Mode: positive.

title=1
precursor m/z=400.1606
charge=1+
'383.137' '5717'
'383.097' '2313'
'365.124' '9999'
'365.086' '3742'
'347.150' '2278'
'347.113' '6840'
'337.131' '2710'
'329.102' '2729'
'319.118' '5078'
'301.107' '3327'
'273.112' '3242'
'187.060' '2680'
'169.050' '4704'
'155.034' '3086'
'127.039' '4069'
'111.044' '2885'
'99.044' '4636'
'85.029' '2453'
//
Likely formula C18H22O9 ([M+NH4]+, ion C18H26NO9+). Observed at 2.9 min.
Peak formulas, by exact mass: 85.029 C4H5O2+ | 99.044 C5H7O2+ | 111.044 C6H7O2+ | 127.039 C6H7O3+ | 155.034 C7H7O4+ | 169.050 C8H9O4+ | 187.060 C8H11O5+ | 273.112 C16H17O4+ (C2H9NO5 lost) | 301.107 C17H17O5+ (CH9NO4 lost) | 319.118 C17H19O6+ (CH7NO3 lost) | 329.102 C18H17O6+ (H9NO3 lost) | 347.113 C18H19O7+ (2 H2O + NH3 lost) | 365.124 C18H21O8+ (H2O + NH3 lost)

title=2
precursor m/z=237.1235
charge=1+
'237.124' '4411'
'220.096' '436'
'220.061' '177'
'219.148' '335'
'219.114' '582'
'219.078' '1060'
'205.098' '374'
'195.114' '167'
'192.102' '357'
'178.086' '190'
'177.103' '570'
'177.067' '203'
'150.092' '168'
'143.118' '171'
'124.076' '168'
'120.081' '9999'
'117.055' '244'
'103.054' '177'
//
Likely formula C12H16N2O3 ([M+H]+, ion C12H17N2O3+). Class: Carboxylic acids and derivatives. Observed at 2.8 min.
Peak formulas, by exact mass: 120.081 C8H10N+ (C4H7NO3 lost) | 177.103 C10H13N2O+ (C2H4O2 lost) | 220.096 C12H14NO3+ (NH3 lost) | 237.124 precursor

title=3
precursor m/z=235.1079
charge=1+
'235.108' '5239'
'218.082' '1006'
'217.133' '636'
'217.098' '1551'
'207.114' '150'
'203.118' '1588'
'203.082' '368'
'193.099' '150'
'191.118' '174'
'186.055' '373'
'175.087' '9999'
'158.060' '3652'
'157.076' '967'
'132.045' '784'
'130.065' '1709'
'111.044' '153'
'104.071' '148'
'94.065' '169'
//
Likely formula C12H14N2O3 ([M+H]+, ion C12H15N2O3+). Observed at 2.8 min.
Structure candidates for C12H14N2O3 [M+H]+, most likely first: COC(=O)C(N)CC1C(=O)Nc2ccccc21 (in silico) 0.15 | COC(=O)CC1c2ccccc2NC(=O)C1N 0.05 | COC(=O)C1CC2c3ccccc3NOC2N1 0.05 | COC(=O)C1CC2(O)c3ccccc3NC2N1 0.05 | not listed 0.70
Peak formulas, by exact mass: 130.065 C9H8N+ (C3H7NO3 lost) | 132.045 C8H6NO+ (C4H9NO2 lost) | 157.076 C10H9N2+ (C2H6O3 lost) | 158.060 C10H8NO+ (C2H7NO2 lost) | 175.087 C10H11N2O+ (C2H4O2 lost) | 217.098 C12H13N2O2+ (H2O lost) | 218.082 C12H12NO3+ (NH3 lost) | 235.108 precursor

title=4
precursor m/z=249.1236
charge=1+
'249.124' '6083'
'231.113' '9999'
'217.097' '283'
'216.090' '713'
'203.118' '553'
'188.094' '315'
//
Composition C13H17N2O3+; not identified further. Observed at 2.8 min.
Peak formulas, by exact mass: 203.118 C12H15N2O+ (CH2O2 lost) | 231.113 C13H15N2O2+ (H2O lost) | 249.124 precursor

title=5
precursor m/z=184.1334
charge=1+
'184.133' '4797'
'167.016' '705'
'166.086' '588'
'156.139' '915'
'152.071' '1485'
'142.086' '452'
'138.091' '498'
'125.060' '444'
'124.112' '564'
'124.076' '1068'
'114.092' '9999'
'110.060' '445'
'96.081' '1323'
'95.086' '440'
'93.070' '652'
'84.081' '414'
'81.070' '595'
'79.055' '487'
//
Composition C10H18NO2+; not identified further. Observed at 2.4 min.
Peak formulas, by exact mass: 79.055 C6H7+ (C4H11NO2 lost) | 81.070 C6H9+ (C4H9NO2 lost) | 84.081 C5H10N+ (C5H8O2 lost) | 93.070 C7H9+ (C3H9NO2 lost) | 95.086 C7H11+ (C3H7NO2 lost) | 96.081 C6H10N+ (C4H8O2 lost) | 110.060 C6H8NO+ (C4H10O lost) | 114.092 C6H12NO+ (C4H6O lost) | 124.076 C7H10NO+ (C3H8O lost) | 124.112 C8H14N+ (C2H4O2 lost) | 125.060 C7H9O2+ (C3H9N lost) | 138.091 C8H12NO+ (C2H6O lost) | 142.086 C7H12NO2+ (C3H6 lost) | 156.139 C9H18NO+ (CO lost) | 184.133 precursor

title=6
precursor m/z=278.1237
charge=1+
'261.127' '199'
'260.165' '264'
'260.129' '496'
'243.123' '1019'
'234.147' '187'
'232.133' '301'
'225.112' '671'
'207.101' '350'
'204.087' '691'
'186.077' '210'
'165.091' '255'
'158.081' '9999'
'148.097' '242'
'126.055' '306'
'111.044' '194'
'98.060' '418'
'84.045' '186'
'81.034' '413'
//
Likely formula C11H19NO7 ([M+H]+, ion C11H20NO7+). Class: Carboxylic acids and derivatives. Observed at 2.4 min.
Peak formulas, by exact mass: 81.034 C5H5O+ (C6H15NO6 lost) | 98.060 C5H8NO+ (C6H12O6 lost) | 158.081 C7H12NO3+ (C4H8O4 lost) | 204.087 C8H14NO5+ (C3H6O2 lost)

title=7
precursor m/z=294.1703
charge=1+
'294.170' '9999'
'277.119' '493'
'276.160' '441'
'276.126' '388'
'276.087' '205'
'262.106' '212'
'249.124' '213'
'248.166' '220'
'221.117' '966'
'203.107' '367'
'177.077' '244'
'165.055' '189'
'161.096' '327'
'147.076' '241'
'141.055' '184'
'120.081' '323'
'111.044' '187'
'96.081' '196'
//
Composition C16H24NO4+; not identified further. Observed at 2.6 min.
Peak formulas, by exact mass: 96.081 C6H10N+ (C10H14O4 lost) | 111.044 C6H7O2+ (C10H17NO2 lost) | 120.081 C8H10N+ (C8H14O4 lost) | 141.055 C7H9O3+ (C9H15NO lost) | 161.096 C11H13O+ (C5H11NO3 lost) | 165.055 C9H9O3+ (C7H15NO lost) | 203.107 C13H15O2+ (C3H9NO2 lost) | 221.117 C13H17O3+ (C3H7NO lost) | 276.160 C16H22NO3+ (H2O lost) | 294.170 precursor

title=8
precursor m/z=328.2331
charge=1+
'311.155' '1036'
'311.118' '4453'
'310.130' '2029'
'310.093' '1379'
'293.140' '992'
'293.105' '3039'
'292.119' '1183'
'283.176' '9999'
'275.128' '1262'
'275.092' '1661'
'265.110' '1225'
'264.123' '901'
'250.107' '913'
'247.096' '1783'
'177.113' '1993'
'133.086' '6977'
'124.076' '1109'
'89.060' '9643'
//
Likely formula C14H30O7 ([M+NH4]+, ion C14H34NO7+). Class: Organooxygen compounds. Observed at 2.8 min.
Peak formulas, by exact mass: 89.060 C4H9O2+ | 133.086 C6H13O3+ (C8H21NO4 lost) | 177.113 C8H17O4+ (C6H17NO3 lost) | 283.176 C12H27O7+ (C2H7N lost)

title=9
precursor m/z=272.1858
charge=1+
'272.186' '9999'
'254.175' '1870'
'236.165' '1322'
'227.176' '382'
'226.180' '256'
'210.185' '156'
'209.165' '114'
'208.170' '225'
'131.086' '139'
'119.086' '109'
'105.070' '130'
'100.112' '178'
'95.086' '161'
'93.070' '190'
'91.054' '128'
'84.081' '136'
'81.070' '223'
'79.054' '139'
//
Likely formula C14H25NO4 ([M+H]+, ion C14H26NO4+). Observed at 2.7 min.
Peak formulas, by exact mass: 79.054 C6H7+ (C8H19NO4 lost) | 81.070 C6H9+ (C8H17NO4 lost) | 84.081 C5H10N+ (C9H16O4 lost) | 91.054 C7H7+ (C7H19NO4 lost) | 93.070 C7H9+ (C7H17NO4 lost) | 95.086 C7H11+ (C7H15NO4 lost) | 100.112 C6H14N+ (C8H12O4 lost) | 105.070 C8H9+ (C6H17NO4 lost) | 119.086 C9H11+ (C5H15NO4 lost) | 131.086 C10H11+ (C4H15NO4 lost) | 208.170 C13H22NO+ (CH2O2 + H2O lost) | 210.185 C13H24NO+ (CH2O3 lost) | 226.180 C13H24NO2+ (CH2O2 lost) | 236.165 C14H22NO2+ (2 H2O lost) | 254.175 C14H24NO3+ (H2O lost) | 272.186 precursor

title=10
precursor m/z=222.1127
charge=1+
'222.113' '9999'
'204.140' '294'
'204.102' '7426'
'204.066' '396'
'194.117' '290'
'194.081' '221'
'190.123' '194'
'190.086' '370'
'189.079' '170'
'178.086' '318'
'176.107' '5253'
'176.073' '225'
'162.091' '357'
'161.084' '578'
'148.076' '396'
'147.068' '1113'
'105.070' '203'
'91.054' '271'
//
Composition C12H16NO3+; not identified further. Observed at 2.4 min.
Peak formulas, by exact mass: 147.068 C9H9NO+• | 148.076 C9H10NO+ (C3H6O2 lost) | 162.091 C10H12NO+ (C2H4O2 lost) | 176.107 C11H14NO+ (CH2O2 lost) | 178.086 C10H12NO2+ (C2H4O lost) | 190.086 C11H12NO2+ (CH4O lost) | 204.102 C12H14NO2+ (H2O lost) | 222.113 precursor

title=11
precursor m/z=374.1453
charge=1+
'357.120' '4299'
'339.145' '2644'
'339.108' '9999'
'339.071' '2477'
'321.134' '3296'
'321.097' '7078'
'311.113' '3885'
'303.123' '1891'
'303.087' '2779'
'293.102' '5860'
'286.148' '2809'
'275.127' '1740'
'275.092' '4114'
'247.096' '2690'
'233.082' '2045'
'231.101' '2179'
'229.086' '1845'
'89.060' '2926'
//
Likely formula C16H20O9 ([M+NH4]+, ion C16H24NO9+). Observed at 2.5 min.
Peak formulas, by exact mass: 89.060 C4H9O2+ | 229.086 C14H13O3+ (C2H11NO6 lost) | 231.101 C14H15O3+ (C2H9NO6 lost) | 233.082 C13H13O4+ (C3H11NO5 lost) | 247.096 C14H15O4+ (C2H9NO5 lost) | 275.092 C15H15O5+ (CH9NO4 lost) | 293.102 C15H17O6+ (CH7NO3 lost) | 303.087 C16H15O6+ (H9NO3 lost) | 311.113 C15H19O7+ (CH5NO2 lost) | 321.097 C16H17O7+ (2 H2O + NH3 lost) | 339.108 C16H19O8+ (H2O + NH3 lost)

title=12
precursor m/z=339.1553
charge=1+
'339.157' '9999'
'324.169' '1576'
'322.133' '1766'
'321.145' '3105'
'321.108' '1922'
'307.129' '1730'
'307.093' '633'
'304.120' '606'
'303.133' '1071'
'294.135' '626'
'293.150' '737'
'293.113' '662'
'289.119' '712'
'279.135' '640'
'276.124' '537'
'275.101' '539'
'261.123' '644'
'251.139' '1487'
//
Composition C16H23N2O6+; not identified further. Observed at 2.6 min.
Peak formulas, by exact mass: 251.139 C13H19N2O3+ (C3H4O3 lost) | 261.123 C14H17N2O3+ (C2H6O3 lost) | 276.124 C15H18NO4+ (CH5NO2 lost) | 279.135 C14H19N2O4+ (C2H4O2 lost) | 289.119 C15H17N2O4+ (CH6O2 lost) | 293.113 C14H17N2O5+ (C2H6O lost) | 293.150 C15H21N2O4+ (CH2O2 lost) | 303.133 C16H19N2O4+ (2 H2O lost) | 307.129 C15H19N2O5+ (CH4O lost) | 321.145 C16H21N2O5+ (H2O lost) | 339.157 precursor

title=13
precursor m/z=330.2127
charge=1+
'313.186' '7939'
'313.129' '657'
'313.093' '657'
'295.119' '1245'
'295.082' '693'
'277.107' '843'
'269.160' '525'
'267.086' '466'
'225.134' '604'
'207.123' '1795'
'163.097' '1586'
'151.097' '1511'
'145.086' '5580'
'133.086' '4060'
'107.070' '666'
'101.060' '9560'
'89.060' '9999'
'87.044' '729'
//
Likely formula C13H28O8 ([M+NH4]+, ion C13H32NO8+). Class: Glycerolipids. Observed at 2.5 min.
Structure candidates for C13H28O8 [M+NH4]+, most likely first: OCCOCCOCCOCC(O)COCCOCCO (in silico) 0.07 | OCCOCCOCCOCCOCC(O)COCCO (in silico) 0.04 | pentaerythritol ethoxylate (3/4 EO/OH), OCCOCC(COCCO)(COCCO)COCCO 0.03 | not listed 0.86
Peak formulas, by exact mass: 87.044 C4H7O2+ | 89.060 C4H9O2+ | 101.060 C5H9O2+ | 107.070 C4H11O3+ | 133.086 C6H13O3+ (C7H19NO5 lost) | 145.086 C7H13O3+ (C6H19NO5 lost) | 151.097 C6H15O4+ (C7H17NO4 lost) | 163.097 C7H15O4+ (C6H17NO4 lost) | 225.134 C9H21O6+ (C4H11NO2 lost) | 269.160 C11H25O7+ (C2H7NO lost) | 313.186 C13H29O8+ (NH3 lost)

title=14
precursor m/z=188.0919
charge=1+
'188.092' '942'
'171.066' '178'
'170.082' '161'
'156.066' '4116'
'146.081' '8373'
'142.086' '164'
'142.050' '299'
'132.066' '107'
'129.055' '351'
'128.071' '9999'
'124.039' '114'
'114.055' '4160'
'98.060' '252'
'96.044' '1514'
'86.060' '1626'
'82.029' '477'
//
Composition C8H14NO4+; not identified further. Observed at 2.6 min.
Peak formulas, by exact mass: 82.029 C4H4NO+ (C4H10O3 lost) | 86.060 C4H8NO+ (C4H6O3 lost) | 96.044 C5H6NO+ (C3H8O3 lost) | 114.055 C5H8NO2+ (C3H6O2 lost) | 128.071 C6H10NO2+ (C2H4O2 lost) | 146.081 C6H12NO3+ (C2H2O lost) | 156.066 C7H10NO3+ (CH4O lost) | 188.092 precursor

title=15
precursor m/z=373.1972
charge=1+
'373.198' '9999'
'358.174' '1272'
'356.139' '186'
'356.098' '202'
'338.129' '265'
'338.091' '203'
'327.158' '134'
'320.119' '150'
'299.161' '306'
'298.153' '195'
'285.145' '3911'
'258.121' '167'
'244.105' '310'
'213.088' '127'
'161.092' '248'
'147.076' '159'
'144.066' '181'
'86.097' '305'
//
Likely formula C17H28N2O7 ([M+H]+, ion C17H29N2O7+). Class: Carboxylic acids and derivatives. Observed at 2.5 min.
Peak formulas, by exact mass: 86.097 C5H12N+ | 144.066 C6H10NO3+ | 147.076 C5H11N2O3+ | 161.092 C6H13N2O3+ | 285.145 C13H21N2O5+ (C4H8O2 lost) | 299.161 C14H23N2O5+ (C3H6O2 lost) | 358.174 C16H26N2O7+• | 373.198 precursor

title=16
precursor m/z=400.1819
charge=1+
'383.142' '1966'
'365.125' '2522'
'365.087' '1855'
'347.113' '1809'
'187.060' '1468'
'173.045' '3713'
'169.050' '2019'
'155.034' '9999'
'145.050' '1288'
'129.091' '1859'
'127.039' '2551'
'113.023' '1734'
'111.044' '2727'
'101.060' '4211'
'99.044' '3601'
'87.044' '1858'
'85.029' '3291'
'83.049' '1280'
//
Likely formula C15H26O11 ([M+NH4]+, ion C15H30NO11+). Observed at 2.3 min.
Peak formulas, by exact mass: 83.049 C5H7O+ | 85.029 C4H5O2+ | 87.044 C4H7O2+ | 99.044 C5H7O2+ | 101.060 C5H9O2+ | 111.044 C6H7O2+ | 113.023 C5H5O3+ | 127.039 C6H7O3+ | 129.091 C7H13O2+ | 145.050 C6H9O4+ | 155.034 C7H7O4+ | 169.050 C8H9O4+ | 173.045 C7H9O5+ | 187.060 C8H11O5+

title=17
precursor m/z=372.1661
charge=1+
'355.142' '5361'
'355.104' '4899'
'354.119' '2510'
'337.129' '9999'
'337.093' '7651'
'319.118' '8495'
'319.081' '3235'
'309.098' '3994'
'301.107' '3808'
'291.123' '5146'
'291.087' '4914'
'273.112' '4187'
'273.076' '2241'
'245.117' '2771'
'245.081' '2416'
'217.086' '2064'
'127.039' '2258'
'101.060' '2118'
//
Likely formula C17H22O8 ([M+NH4]+, ion C17H26NO8+). Observed at 2.7 min.
Peak formulas, by exact mass: 101.060 C5H9O2+ | 127.039 C6H7O3+ | 245.081 C14H13O4+ (C3H13NO4 lost) | 245.117 C15H17O3+ (C2H9NO5 lost) | 273.076 C15H13O5+ (C2H13NO3 lost) | 273.112 C16H17O4+ (CH9NO4 lost) | 291.087 C15H15O6+ (C2H11NO2 lost) | 291.123 C16H19O5+ (CH7NO3 lost) | 301.107 C17H17O5+ (H9NO3 lost) | 309.098 C15H17O7+ (C2H9NO lost) | 319.118 C17H19O6+ (2 H2O + NH3 lost) | 337.129 C17H21O7+ (H2O + NH3 lost)

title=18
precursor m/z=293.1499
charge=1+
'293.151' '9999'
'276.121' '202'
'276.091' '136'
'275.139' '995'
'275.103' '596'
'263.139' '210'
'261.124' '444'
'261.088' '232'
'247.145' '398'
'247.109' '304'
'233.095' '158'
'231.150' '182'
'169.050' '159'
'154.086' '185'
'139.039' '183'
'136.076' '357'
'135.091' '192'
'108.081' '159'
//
Composition C15H21N2O4+; not identified further. Observed at 2.4 min.
Peak formulas, by exact mass: 108.081 C7H10N+ (C8H11NO4 lost) | 135.091 C8H11N2+ (C7H10O4 lost) | 136.076 C8H10NO+ (C7H11NO3 lost) | 139.039 C7H7O3+ (C8H14N2O lost) | 154.086 C8H12NO2+ (C7H9NO2 lost) | 169.050 C8H9O4+ (C7H12N2 lost) | 231.150 C14H19N2O+ (CH2O3 lost) | 247.109 C13H15N2O3+ (C2H6O lost) | 247.145 C14H19N2O2+ (CH2O2 lost) | 261.124 C14H17N2O3+ (CH4O lost) | 263.139 C14H19N2O3+ (CH2O lost) | 275.139 C15H19N2O3+ (H2O lost) | 293.151 precursor

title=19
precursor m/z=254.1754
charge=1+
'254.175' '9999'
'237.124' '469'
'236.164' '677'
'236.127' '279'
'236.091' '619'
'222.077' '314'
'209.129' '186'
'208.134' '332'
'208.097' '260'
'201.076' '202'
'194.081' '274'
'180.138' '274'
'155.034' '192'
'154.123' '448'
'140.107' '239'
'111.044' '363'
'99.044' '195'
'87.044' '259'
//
Composition C14H24NO3+; not identified further. Another ion of the same compound would help confirm this. Observed at 2.4 min.
Peak formulas, by exact mass: 87.044 C4H7O2+ (C10H17NO lost) | 99.044 C5H7O2+ (C9H17NO lost) | 111.044 C6H7O2+ (C8H17NO lost) | 140.107 C8H14NO+ (C6H10O2 lost) | 154.123 C9H16NO+ (C5H8O2 lost) | 180.138 C11H18NO+ (C3H6O2 lost) | 208.134 C12H18NO2+ (C2H6O lost) | 236.164 C14H22NO2+ (H2O lost) | 254.175 precursor

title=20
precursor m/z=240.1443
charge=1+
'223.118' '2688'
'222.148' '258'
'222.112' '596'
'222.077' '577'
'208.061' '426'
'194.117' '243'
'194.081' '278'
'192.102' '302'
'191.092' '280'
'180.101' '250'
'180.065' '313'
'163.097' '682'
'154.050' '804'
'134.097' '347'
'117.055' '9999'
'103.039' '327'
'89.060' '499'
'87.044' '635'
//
Likely formula C9H18O6 ([M+NH4]+, ion C9H22NO6+). Observed at 2.8 min.
Structure candidates for C9H18O6 [M+NH4]+, most likely first: methyl 2-[2-[2-(2-hydroxyethoxy)ethoxy]ethoxy]acetate, COC(=O)COCCOCCOCCO 0.44 | 2-[2-(2-hydroxyethoxy)ethoxy]ethyl 2-methoxyacetate, COCC(=O)OCCOCCOCCO 0.04 | not listed 0.52
Peak formulas, by exact mass: 87.044 C4H7O2+ (C5H15NO4 lost) | 89.060 C4H9O2+ (C5H13NO4 lost) | 117.055 C5H9O3+ (C4H13NO3 lost) | 163.097 C7H15O4+ (C2H7NO2 lost) | 223.118 C9H19O6+ (NH3 lost)

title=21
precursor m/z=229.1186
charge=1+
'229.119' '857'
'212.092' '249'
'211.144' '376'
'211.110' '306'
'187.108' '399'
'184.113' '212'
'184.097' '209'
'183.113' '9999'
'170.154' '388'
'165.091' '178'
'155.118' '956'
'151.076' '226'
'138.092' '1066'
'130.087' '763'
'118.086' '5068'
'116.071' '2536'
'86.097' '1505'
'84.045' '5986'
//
[M+H]+ of C10H16N2O4. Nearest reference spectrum Pyroglutamylvaline, CC(C)C(NC(=O)C1CCC(=O)N1)C(=O)O; the fit is partial, so an isomer is as likely. Belongs to Organic acids and derivatives > Carboxylic acids and derivatives. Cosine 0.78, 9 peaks. Observed at 2.4 min.
Peak formulas, by exact mass: 84.045 C4H6NO+ (C6H11NO3 lost) | 86.097 C5H12N+ (C5H5NO4 lost) | 116.071 C5H10NO2+ (C5H7NO2 lost) | 118.086 C5H12NO2+ (C5H5NO2 lost) | 138.092 C8H12NO+ (C2H5NO3 lost) | 155.118 C8H15N2O+ (C2H2O3 lost) | 183.113 C9H15N2O2+ (CH2O2 lost) | 229.119 precursor

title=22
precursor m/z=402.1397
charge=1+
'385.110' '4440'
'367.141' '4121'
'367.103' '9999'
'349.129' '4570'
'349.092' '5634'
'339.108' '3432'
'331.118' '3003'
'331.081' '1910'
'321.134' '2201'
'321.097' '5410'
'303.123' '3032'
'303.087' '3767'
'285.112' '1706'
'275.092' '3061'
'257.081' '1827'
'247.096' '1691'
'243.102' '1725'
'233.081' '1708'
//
Likely formula C17H20O10 ([M+NH4]+, ion C17H24NO10+). Observed at 2.5 min.
Peak formulas, by exact mass: 233.081 C13H13O4+ (C4H11NO6 lost) | 243.102 C15H15O3+ (C2H9NO7 lost) | 247.096 C14H15O4+ (C3H9NO6 lost) | 257.081 C15H13O4+ (C2H11NO6 lost) | 275.092 C15H15O5+ (C2H9NO5 lost) | 303.087 C16H15O6+ (CH9NO4 lost) | 321.097 C16H17O7+ (CH7NO3 lost) | 331.081 C17H15O7+ (H9NO3 lost) | 339.108 C16H19O8+ (CH5NO2 lost) | 349.092 C17H17O8+ (2 H2O + NH3 lost) | 367.103 C17H19O9+ (H2O + NH3 lost)

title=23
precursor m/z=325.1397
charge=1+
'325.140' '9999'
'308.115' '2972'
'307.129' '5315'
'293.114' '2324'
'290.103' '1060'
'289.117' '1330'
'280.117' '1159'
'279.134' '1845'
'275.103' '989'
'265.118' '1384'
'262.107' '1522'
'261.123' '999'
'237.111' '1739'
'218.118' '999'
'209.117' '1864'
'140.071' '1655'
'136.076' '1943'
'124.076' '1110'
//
Composition C15H21N2O6+; not identified further. Observed at 2.6 min.
Peak formulas, by exact mass: 124.076 C7H10NO+ | 136.076 C8H10NO+ (C7H11NO5 lost) | 140.071 C7H10NO2+ (C8H11NO4 lost) | 209.117 C12H17O3+ (C3H4N2O3 lost) | 218.118 C13H16NO2+ (C2H5NO4 lost) | 261.123 C14H17N2O3+ (CH2O2 + H2O lost) | 262.107 C14H16NO4+ (CH5NO2 lost) | 265.118 C13H17N2O4+ (C2H4O2 lost) | 275.103 C14H15N2O4+ (CH6O2 lost) | 279.134 C14H19N2O4+ (CH2O2 lost) | 290.103 C15H16NO5+ (H2O + NH3 lost) | 293.114 C14H17N2O5+ (CH4O lost) | 307.129 C15H19N2O5+ (H2O lost) | 325.140 precursor

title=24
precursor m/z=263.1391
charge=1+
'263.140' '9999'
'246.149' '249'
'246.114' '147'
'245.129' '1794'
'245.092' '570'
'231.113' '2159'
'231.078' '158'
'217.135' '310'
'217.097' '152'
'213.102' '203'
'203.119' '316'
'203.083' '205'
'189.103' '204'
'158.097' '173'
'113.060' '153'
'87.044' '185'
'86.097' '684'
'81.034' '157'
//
Tentative composition C14H19N2O3+. Observed at 2.5 min.
Peak formulas, by exact mass: 81.034 C5H5O+ (C9H14N2O2 lost) | 86.097 C5H12N+ (C9H7NO3 lost) | 87.044 C4H7O2+ (C10H12N2O lost) | 113.060 C6H9O2+ (C8H10N2O lost) | 158.097 C11H12N+ (C3H7NO3 lost) | 189.103 C11H13N2O+ (C3H6O2 lost) | 203.119 C12H15N2O+ (C2H4O2 lost) | 213.102 C13H13N2O+ (CH6O2 lost) | 217.097 C12H13N2O2+ (C2H6O lost) | 231.113 C13H15N2O2+ (CH4O lost) | 245.129 C14H17N2O2+ (H2O lost) | 263.140 precursor

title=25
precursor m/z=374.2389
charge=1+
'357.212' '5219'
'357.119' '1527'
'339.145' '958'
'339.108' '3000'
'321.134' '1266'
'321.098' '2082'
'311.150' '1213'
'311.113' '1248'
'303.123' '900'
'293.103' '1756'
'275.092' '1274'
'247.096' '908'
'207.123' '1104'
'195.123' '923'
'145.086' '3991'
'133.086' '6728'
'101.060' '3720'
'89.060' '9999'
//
Likely formula C15H32O9 ([M+NH4]+, ion C15H36NO9+). Class: Glycerolipids. Observed at 2.8 min.
Peak formulas, by exact mass: 89.060 C4H9O2+ | 101.060 C5H9O2+ | 133.086 C6H13O3+ | 145.086 C7H13O3+ | 195.123 C8H19O5+ (C7H17NO4 lost) | 357.212 C15H33O9+ (NH3 lost)

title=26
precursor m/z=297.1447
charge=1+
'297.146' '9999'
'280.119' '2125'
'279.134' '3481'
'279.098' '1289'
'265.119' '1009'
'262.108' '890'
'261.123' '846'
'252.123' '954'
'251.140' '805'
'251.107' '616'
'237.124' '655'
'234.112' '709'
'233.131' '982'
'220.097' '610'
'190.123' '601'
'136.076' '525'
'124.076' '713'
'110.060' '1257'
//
Composition C14H21N2O5+; not identified further. Observed at 2.5 min.
Peak formulas, by exact mass: 110.060 C6H8NO+ (C8H13NO4 lost) | 124.076 C7H10NO+ (C7H11NO4 lost) | 136.076 C8H10NO+ (C6H11NO4 lost) | 190.123 C12H16NO+ (C2H5NO4 lost) | 220.097 C12H14NO3+ (C2H7NO2 lost) | 234.112 C13H16NO3+ (CH5NO2 lost) | 237.124 C12H17N2O3+ (C2H4O2 lost) | 251.140 C13H19N2O3+ (CH2O2 lost) | 252.123 C13H18NO4+ (CH3NO lost) | 261.123 C14H17N2O3+ (2 H2O lost) | 262.108 C14H16NO4+ (H2O + NH3 lost) | 265.119 C13H17N2O4+ (CH4O lost) | 279.134 C14H19N2O4+ (H2O lost) | 297.146 precursor

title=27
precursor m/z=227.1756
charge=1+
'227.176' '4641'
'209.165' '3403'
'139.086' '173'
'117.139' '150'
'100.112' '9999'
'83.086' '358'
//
Composition C12H23N2O2+; not identified further. Observed at 2.7 min.
Peak formulas, by exact mass: 100.112 C6H14N+ (C6H9NO2 lost) | 209.165 C12H21N2O+ (H2O lost) | 227.176 precursor

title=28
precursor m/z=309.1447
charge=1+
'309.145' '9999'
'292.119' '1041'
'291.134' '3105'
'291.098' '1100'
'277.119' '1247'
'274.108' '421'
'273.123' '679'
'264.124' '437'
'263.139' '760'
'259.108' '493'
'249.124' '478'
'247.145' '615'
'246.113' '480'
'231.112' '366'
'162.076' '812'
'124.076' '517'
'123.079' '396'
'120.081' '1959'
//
Composition C15H21N2O5+; not identified further. Observed at 2.8 min.
Peak formulas, by exact mass: 120.081 C8H10N+ (C7H11NO5 lost) | 124.076 C7H10NO+ (C8H11NO4 lost) | 162.076 C6H12NO4+ (C9H9NO lost) | 231.112 C13H15N2O2+ (C2H6O3 lost) | 246.113 C14H16NO3+ (CH5NO2 lost) | 247.145 C14H19N2O2+ (CH2O3 lost) | 249.124 C13H17N2O3+ (C2H4O2 lost) | 259.108 C14H15N2O3+ (CH6O2 lost) | 263.139 C14H19N2O3+ (CH2O2 lost) | 264.124 C14H18NO4+ (CH3NO lost) | 273.123 C15H17N2O3+ (2 H2O lost) | 274.108 C15H16NO4+ (H2O + NH3 lost) | 277.119 C14H17N2O4+ (CH4O lost) | 291.134 C15H19N2O4+ (H2O lost) | 309.145 precursor

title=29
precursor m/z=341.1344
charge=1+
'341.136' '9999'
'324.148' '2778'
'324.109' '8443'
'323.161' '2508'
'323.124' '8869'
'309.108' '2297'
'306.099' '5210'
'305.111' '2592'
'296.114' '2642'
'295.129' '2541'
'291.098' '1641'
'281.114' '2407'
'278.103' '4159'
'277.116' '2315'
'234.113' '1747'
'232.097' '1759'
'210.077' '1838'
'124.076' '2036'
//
Composition C15H21N2O7+; not identified further. Observed at 2.4 min.
Peak formulas, by exact mass: 124.076 C7H10NO+ | 210.077 C10H12NO4+ (C5H9NO3 lost) | 232.097 C13H14NO3+ (C2H7NO4 lost) | 234.113 C13H16NO3+ (C2H5NO4 lost) | 278.103 C14H16NO5+ (CH5NO2 lost) | 281.114 C13H17N2O5+ (C2H4O2 lost) | 291.098 C14H15N2O5+ (CH6O2 lost) | 295.129 C14H19N2O5+ (CH2O2 lost) | 296.114 C14H18NO6+ (CH3NO lost) | 306.099 C15H16NO6+ (H2O + NH3 lost) | 309.108 C14H17N2O6+ (CH4O lost) | 323.124 C15H19N2O6+ (H2O lost) | 341.136 precursor

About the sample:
Source given for the study: Ocean Environmental Samples
Instrument: Q Exactive
Sample metadata: method: Q Exactive LC-MS
Title: 220420 PlumesBlooms EnvMetabOrbi
